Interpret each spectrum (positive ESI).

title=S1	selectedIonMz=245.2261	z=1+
• 81.0705/14 <C6H9+>
• 95.0861/17 <C7H11+>
• 119.0858/16 <C9H11+>
• 133.1012/29 <C10H13+>
• 147.1167/22 <C11H15+ loss of C7H14>
• 149.1328/13 <C11H17+ loss of C7H12>
• 161.1324/23 <C12H17+ loss of C6H12>
• 175.1482/20 <C13H19+ loss of C5H10>
• 189.1639/14 <C14H21+ loss of C4H8>
• 245.2263/100 <C18H29+ (precursor)>
Annotation: Composition C18H29+; not identified further. (p = 1.00). tR 5.5 min.

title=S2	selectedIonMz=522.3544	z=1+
• 60.0816/6 <C3H10N+>
• 84.0815/6 <C5H10N+>
• 86.0971/21 <C5H12N+>
• 104.1074/68 <C5H14NO+>
• 125.0006/7 <C2H6O4P+>
• 184.0733/100 <C5H15NO4P+>
• 274.8747/5
• 284.8918/6
• 363.6637/7
• 522.3527/13 <C26H53NO7P+ (precursor)>
Annotation: Fragments are those of a lysophosphatidylcholine. Mass fits LPC 18:1, C26H52NO7P, as [M+H]+. tR 5.5 min.

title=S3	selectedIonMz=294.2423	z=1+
• 55.0550/12 <C4H7+>
• 67.0549/5 <C5H7+>
• 69.0705/12 <C5H9+>
• 79.0548/5 <C6H7+>
• 83.0862/6 <C6H11+>
• 107.0858/6 <C8H11+>
• 124.1121/16 <C8H14N+>
• 142.1590/48 <C9H20N+>
• 170.1176/9 <C9H16NO2+>
• 294.2428/100 <C18H32NO2+ (precursor)>
Annotation: Composition C18H32NO2+; not identified further. (p = 0.98). tR 5.5 min.

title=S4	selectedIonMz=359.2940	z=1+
• 81.0704/52 <C6H9+>
• 95.0859/63 <C7H11+>
• 107.0858/33 <C8H11+>
• 109.1015/39 <C8H13+>
• 121.1013/52 <C9H13+>
• 135.1168/73 <C10H15+>
• 149.1324/58 <C11H17+>
• 163.1480/27 <C12H19+>
• 195.1379/27 <C12H19O2+>
• 359.2942/100 <C24H39O2+ (precursor)>
Annotation: Level 2: Lithocholic acid | C24H40O3 | [M+H-H2O]+ | CC(CCC(=O)O)C1CCC2C3CCC4CC(O)CCC4(C)C3CCC12C. Belongs to Lipids and lipid-like molecules > Steroids and steroid derivatives. tR 5.6 min.

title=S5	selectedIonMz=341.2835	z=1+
• 81.0704/13 <C6H9+>
• 95.0860/14 <C7H11+>
• 109.1014/11 <C8H13+>
• 135.1169/17 <C10H15+>
• 159.1168/13 <C12H15+>
• 187.1482/13 <C14H19+>
• 213.1638/18 <C16H21+>
• 227.1793/13 <C17H23+>
• 323.2731/92 <C24H35+ loss of H2O>
• 341.2838/100 <C24H37O+ (precursor)>
Annotation: Composition C24H37O+; not identified further. Class: Steroids and steroid derivatives. (p = 1.00). tR 5.6 min.
Ranked candidates: CC(CCC=O)C1CCC2C3CCC4CC(O)CCC4(C)C3=CCC12C as [M+H-H2O]+, p=4%; CC(=O)CCCC1CCC2C3CC=C4CC(O)CCC4(C)C3CCC12C as [M+H-H2O]+, p=3%; Lithocholic acid, CC(CCC(=O)O)C1CCC2C3CCC4CC(O)CCC4(C)C3CCC12C as [M+H-2H2O]+, p=3%; other, p=90%

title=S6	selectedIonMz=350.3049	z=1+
• 67.0550/17 <C5H7+>
• 69.0704/8 <C5H9+>
• 81.0705/22 <C6H9+>
• 93.0703/17 <C7H9+>
• 95.0861/22 <C7H11+>
• 121.1014/18 <C9H13+>
• 135.1169/11 <C10H15+>
• 161.1330/8 <C12H17+>
• 332.2947/100 <C22H38NO+ loss of H2O>
• 350.3064/8 <C22H40NO2+ (precursor)>
Annotation: Composition C22H40NO2+; not identified further. (p = 1.00). tR 5.6 min.

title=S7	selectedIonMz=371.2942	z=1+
• 81.0704/35 <C6H9+>
• 95.0860/24 <C7H11+>
• 109.1014/26 <C8H13+>
• 133.1010/18 <C10H13+>
• 135.1165/27 <C10H15+>
• 147.1170/21 <C11H15+>
• 149.1325/25 <C11H17+>
• 161.1325/25 <C12H17+>
• 215.1794/26 <C16H23+>
• 371.2950/100 <C25H39O2+ (precursor)>
Annotation: Composition C25H39O2+; not identified further. Class: Steroids and steroid derivatives. (p = 1.00). tR 5.6 min.

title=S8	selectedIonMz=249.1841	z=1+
• 81.0705/28 <C6H9+>
• 93.0703/35 <C7H9+>
• 95.0860/29 <C7H11+>
• 107.0859/43 <C8H11+>
• 121.1013/38 <C9H13+>
• 133.1011/25 <C10H13+>
• 135.1168/100 <C10H15+>
• 189.1637/29 <C14H21+ loss of C2H4O2>
• 231.1743/19 <C16H23O+ loss of H2O>
• 249.1847/97 <C16H25O2+ (precursor)>
Annotation: Composition C16H25O2+; not identified further. (p = 1.00). tR 5.6 min.

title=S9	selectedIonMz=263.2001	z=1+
• 81.0704/32 <C6H9+>
• 93.0704/31 <C7H9+>
• 95.0860/36 <C7H11+>
• 107.0859/43 <C8H11+>
• 109.1015/29 <C8H13+>
• 121.1013/40 <C9H13+>
• 135.1168/37 <C10H15+>
• 147.1168/19 <C11H15+>
• 149.1324/75 <C11H17+>
• 263.2004/100 <C17H27O2+ (precursor)>
Annotation: Composition C17H27O2+; not identified further. (p = 1.00). tR 5.6 min.

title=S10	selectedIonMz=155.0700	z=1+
• 67.0549/7 <C5H7+ loss of C3H4O3>
• 71.0498/8
• 72.9377/11
• 95.0496/100 <C6H7O+ loss of C2H4O2>
• 97.0652/11
• 113.9639/18
• 125.0598/6
• 127.0754/22 <C7H11O2+ loss of CO>
• 131.9743/7
• 155.0702/41 <C8H11O3+ (precursor)>
Annotation: Level 3: related to the [M+H]+ ion of 3,4-Dimethoxy-5-hydroxybenzaldehyde, COc1cc(C=O)cc(O)c1OC, with -CO (-27.9949 Da). Formula C8H10O3, [M+H]+. Treat the relationship as a lead only. tR 5.6 min.

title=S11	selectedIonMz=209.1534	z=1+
• 81.0705/35 <C6H9+>
• 93.0704/31 <C7H9+>
• 95.0860/100 <C7H11+>
• 107.0858/44 <C8H11+>
• 109.1016/22 <C8H13+>
• 117.9597/56
• 149.1325/96 <C11H17+ loss of C2H4O2>
• 173.1324/28 <C13H17+ loss of 2 H2O>
• 191.1430/46 <C13H19O+ loss of H2O>
• 209.1536/40 <C13H21O2+ (precursor)>
Annotation: Composition C13H21O2+; not identified further. (p = 1.00). tR 5.6 min.

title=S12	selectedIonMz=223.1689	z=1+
• 81.0705/40 <C6H9+>
• 93.0703/23 <C7H9+>
• 95.0860/76 <C7H11+>
• 107.0859/47 <C8H11+>
• 109.1015/100 <C8H13+>
• 121.1012/27 <C9H13+>
• 163.1482/71 <C12H19+ loss of C2H4O2>
• 187.1481/68 <C14H19+ loss of 2 H2O>
• 205.1587/60 <C14H21O+ loss of H2O>
• 223.1693/47 <C14H23O2+ (precursor)>
Annotation: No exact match. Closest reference: 5-hydroxyculmorin, CC1(C)C(O)CCC2(C)C3C(O)CC2(C)C(O)C31 ([M+H-H2O]+ 237.1849), shifted by -14.0157 (-CH2). That gives C14H23O2+. The formula is firmer than the structure. tR 5.6 min.

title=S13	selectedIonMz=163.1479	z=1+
• 69.0706/9 <C5H9+ loss of C7H10>
• 79.0548/11 <C6H7+ loss of C6H12>
• 81.0705/40 <C6H9+ loss of C6H10>
• 93.0704/26 <C7H9+ loss of C5H10>
• 95.0860/31 <C7H11+ loss of C5H8>
• 107.0859/57 <C8H11+ loss of C4H8>
• 113.9639/14
• 121.1014/37 <C9H13+ loss of C3H6>
• 135.1169/10 <C10H15+ loss of C2H4>
• 163.1481/100 <C12H19+ (precursor)>
Annotation: Composition C12H19+; not identified further. (p = 0.99). tR 5.6 min.

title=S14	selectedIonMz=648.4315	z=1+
• 57.0706/13 <C4H9+>
• 71.0862/23 <C5H11+>
• 85.1017/22 <C6H13+>
• 87.0445/61 <C4H7O2+>
• 89.0602/22 <C4H9O2+>
• 103.0394/100 <C4H7O3+>
• 121.0649/10 <C8H9O+>
• 131.0706/9 <C6H11O3+>
• 247.2067/17 <C17H27O+>
• 291.2312/16 <C19H31O2+>
Annotation: Ion C33H62NO11+, likely [M+NH4]+ of C33H58O11; structure open. (p = 0.93). tR 5.7 min.
Ranked candidates for C33H58O11 [M+NH4]+: CCCCCCCCCc1ccc(OCCOCCOCCOCCOCCOCCOCCOCCOCC(=O)O)cc1 (in silico), p=11%; CCC(C)CCC(CC)c1ccc(OCCOCCOCCOCCOCCOCCOCCOCCOCC(=O)O)cc1, p=5%; other, p=84%

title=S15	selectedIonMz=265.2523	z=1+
• 69.0705/61 <C5H9+>
• 81.0704/50 <C6H9+>
• 83.0861/51 <C6H11+>
• 95.0859/59 <C7H11+>
• 97.1016/48 <C7H13+>
• 109.1015/36 <C8H13+>
• 121.1013/36 <C9H13+>
• 135.1168/34 <C10H15+>
• 247.2419/50 <C18H31+ loss of H2O>
• 265.2523/100 <C18H33O+ (precursor)>
Annotation: Lipid FA 18:1 (C18H34O2, [M+H-H2O]+), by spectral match. Compound class: fatty acid. tR 5.7 min.

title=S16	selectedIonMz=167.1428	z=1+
• 69.0706/51 <C5H9+ loss of C6H10O>
• 81.0705/24 <C6H9+ loss of C5H10O>
• 83.0861/47 <C6H11+ loss of C5H8O>
• 93.0703/33 <C7H9+ loss of C4H10O>
• 95.0860/25 <C7H11+ loss of C4H8O>
• 107.0858/40 <C8H11+ loss of C3H8O>
• 117.9598/62
• 121.1014/24 <C9H13+ loss of C2H6O>
• 149.1325/83 <C11H17+ loss of H2O>
• 167.1431/100 <C11H19O+ (precursor)>
Annotation: Composition C11H19O+; not identified further. (p = 1.00). tR 5.8 min.

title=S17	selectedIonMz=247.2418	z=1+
• 81.0704/27 <C6H9+>
• 93.0703/23 <C7H9+>
• 95.0860/31 <C7H11+>
• 107.0859/25 <C8H11+>
• 109.1015/19 <C8H13+>
• 121.1014/43 <C9H13+>
• 135.1169/43 <C10H15+>
• 149.1325/32 <C11H17+ loss of C7H14>
• 163.1480/23 <C12H19+ loss of C6H12>
• 247.2419/100 <C18H31+ (precursor)>
Annotation: Composition C18H31+; not identified further. (p = 1.00). tR 5.8 min.

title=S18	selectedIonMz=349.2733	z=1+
• 81.0704/4 <C6H9+>
• 95.0861/4 <C7H11+>
• 107.0860/3 <C8H11+>
• 109.0652/4 <C7H9O+>
• 109.1015/3 <C8H13+>
• 123.0807/24 <C8H11O+>
• 179.1430/61 <C12H19O+>
• 293.2113/17 <C18H29O3+ loss of C4H8>
• 331.2655/6
• 349.2734/100 <C22H37O3+ (precursor)>
Annotation: Composition C22H37O3+; not identified further. (p = 0.99). tR 5.8 min.

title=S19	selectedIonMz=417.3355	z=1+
• 69.0705/8 <C5H9+>
• 81.0705/6 <C6H9+>
• 83.0861/7 <C6H11+>
• 95.0860/7 <C7H11+>
• 137.0597/100 <C8H9O2+>
• 163.0752/7 <C10H11O2+>
• 165.0910/18 <C10H13O2+>
• 177.0910/16 <C11H13O2+>
• 207.1016/14 <C12H15O3+>
• 417.3374/22 <C27H45O3+ (precursor)>
Annotation: Composition C27H45O3+; not identified further. (p = 0.99). tR 5.8 min.

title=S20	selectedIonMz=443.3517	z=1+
• 69.0704/9 <C5H9+>
• 81.0704/15 <C6H9+>
• 83.0861/6 <C6H11+>
• 95.0861/6 <C7H11+>
• 109.1016/7 <C8H13+>
• 165.0910/100 <C10H13O2+>
• 203.1065/6 <C13H15O2+>
• 205.1227/11 <C13H17O2+>
• 309.2548/6
• 443.3454/11
Annotation: Composition C29H47O3+; not identified further. (p = 1.00). tR 5.8 min.

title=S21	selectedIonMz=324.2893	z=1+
• 57.0708/9 <C4H9+>
• 62.0608/100 <C2H8NO+>
• 69.9611/7
• 81.0703/16 <C6H9+>
• 95.0860/12 <C7H11+>
• 97.1019/9 <C7H13+>
• 126.8561/8
• 149.0822/8
• 247.2415/9 <C18H31+ loss of C2H7NO2>
• 285.2122/8
Annotation: Level 3: NAE 18:2 | C20H37NO2 | [M+H]+. tR 5.9 min.

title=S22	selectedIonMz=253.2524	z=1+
• 57.0707/86 <C4H9+>
• 67.0549/30 <C5H7+>
• 71.0862/100 <C5H11+>
• 81.0704/71 <C6H9+>
• 95.0860/33 <C7H11+>
• 97.1016/18 <C7H13+>
• 109.1015/30 <C8H13+>
• 123.1170/38 <C9H15+>
• 141.1274/71 <C9H17O+>
• 253.2525/34 <C17H33O+ (precursor)>
Annotation: Composition C17H33O+; not identified further. (p = 1.00). tR 5.9 min.

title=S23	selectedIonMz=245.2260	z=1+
• 81.0705/16 <C6H9+>
• 91.0547/24 <C7H7+>
• 95.0860/16 <C7H11+>
• 105.0703/18 <C8H9+>
• 119.0857/34 <C9H11+>
• 121.1013/17 <C9H13+>
• 133.1012/44 <C10H13+>
• 147.1168/31 <C11H15+ loss of C7H14>
• 161.1324/26 <C12H17+ loss of C6H12>
• 245.2263/100 <C18H29+ (precursor)>
Annotation: Composition C18H29+; not identified further. (p = 1.00). tR 5.9 min.

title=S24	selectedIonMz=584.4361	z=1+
• 57.0706/23 <C4H9+>
• 59.0499/12 <C3H7O+>
• 71.0862/20 <C5H11+>
• 85.1017/22 <C6H13+>
• 89.0602/30 <C4H9O2+>
• 103.0394/100 <C4H7O3+>
• 103.0754/9 <C5H11O2+>
• 131.0707/9 <C6H11O3+>
• 133.0861/21 <C6H13O3+>
• 177.1131/8 <C8H17O4+>
Annotation: Ion C29H62NO10+, likely [M+NH4]+ of C29H58O10; structure open. Class: Carboxylic acids and derivatives. (p = 0.96). tR 5.9 min.
Ranked candidates for C29H58O10 [M+NH4]+: CCCCCCCCCCCCCOCCOCCOCCOCCOCCOCCOCCOCC(=O)O, p=50%; other, p=50%

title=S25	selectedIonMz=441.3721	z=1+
• 95.0860/100 <C7H11+>
• 107.0859/40 <C8H11+>
• 109.1015/50 <C8H13+>
• 121.1013/45 <C9H13+>
• 135.1169/42 <C10H15+>
• 149.1324/38 <C11H17+>
• 203.1798/34 <C15H23+>
• 229.1951/32 <C17H25+>
• 423.3615/48 <C30H47O+ loss of H2O>
• 441.3763/43 <C30H49O2+ (precursor)>
Annotation: Composition C30H49O2+; not identified further. Class: Prenol lipids. (p = 1.00). tR 5.9 min.

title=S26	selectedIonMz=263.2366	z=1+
• 57.0707/26 <C4H9+>
• 67.0549/32 <C5H7+>
• 81.0705/49 <C6H9+>
• 95.0860/58 <C7H11+>
• 109.1015/34 <C8H13+>
• 121.1014/22 <C9H13+>
• 123.1170/19 <C9H15+>
• 133.1012/26 <C10H13+>
• 245.2263/62 <C18H29+ loss of H2O>
• 263.2368/100 <C18H31O+ (precursor)>
Annotation: Composition C18H31O+; not identified further. (p = 1.00). tR 6.0 min.

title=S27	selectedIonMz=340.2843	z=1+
• 60.0452/24 <C2H6NO+>
• 69.0705/9 <C5H9+>
• 83.0860/11 <C6H11+>
• 95.0858/9 <C7H11+>
• 97.1017/12 <C7H13+>
• 142.1591/12 <C9H20N+>
• 280.2633/14 <C18H34NO+ loss of C2H4O2>
• 298.2737/24 <C18H36NO2+ loss of C2H2O>
• 322.2707/7
• 340.2849/100 <C20H38NO3+ (precursor)>
Annotation: Composition C20H38NO3+; not identified further. (p = 1.00). tR 6.0 min.

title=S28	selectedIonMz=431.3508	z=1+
• 83.0862/6 <C6H11+>
• 97.1015/5 <C7H13+>
• 151.0754/100 <C9H11O2+>
• 177.0914/7 <C11H13O2+>
• 191.1066/10 <C12H15O2+>
• 203.1061/6 <C13H15O2+>
• 205.1224/6 <C13H17O2+>
• 221.1172/9 <C13H17O3+>
• 231.1378/6 <C15H19O2+>
• 431.3528/16 <C28H47O3+ (precursor)>
Annotation: Composition C28H47O3+; not identified further. (p = 1.00). tR 6.0 min.

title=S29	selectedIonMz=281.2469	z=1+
• 57.0707/83 <C4H9+>
• 67.0549/55 <C5H7+>
• 69.0705/42 <C5H9+>
• 71.0862/86 <C5H11+>
• 81.0705/100 <C6H9+>
• 83.0861/44 <C6H11+>
• 95.0860/72 <C7H11+>
• 109.1016/38 <C8H13+>
• 123.1169/44 <C9H15+>
• 141.1274/56 <C9H17O+>
Annotation: Composition C18H33O2+; not identified further. Class: Fatty Acyls. (p = 1.00). tR 6.0 min.

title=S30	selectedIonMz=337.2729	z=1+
• 55.0551/14 <C4H7+>
• 67.0549/36 <C5H7+>
• 69.0706/26 <C5H9+>
• 81.0705/52 <C6H9+>
• 83.0861/22 <C6H11+>
• 95.0860/51 <C7H11+>
• 97.1015/16 <C7H13+>
• 109.1015/34 <C8H13+>
• 209.1328/15
• 337.2750/100 <C21H37O3+ (precursor)>
Annotation: Composition C21H37O3+; not identified further. May be an in-source fragment. (p = 1.00). tR 6.1 min.

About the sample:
Sample origin: Homo sapiens
Acquired on: Q Exactive
Study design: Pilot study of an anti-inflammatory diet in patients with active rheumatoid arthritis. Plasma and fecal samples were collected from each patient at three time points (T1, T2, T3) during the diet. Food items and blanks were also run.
Clinical group: rheumatoid arthritis
Treatment: anti-inflammatory diet
Extract: methanol-water (1:1)
Time: visit T2
Material: feces
Method: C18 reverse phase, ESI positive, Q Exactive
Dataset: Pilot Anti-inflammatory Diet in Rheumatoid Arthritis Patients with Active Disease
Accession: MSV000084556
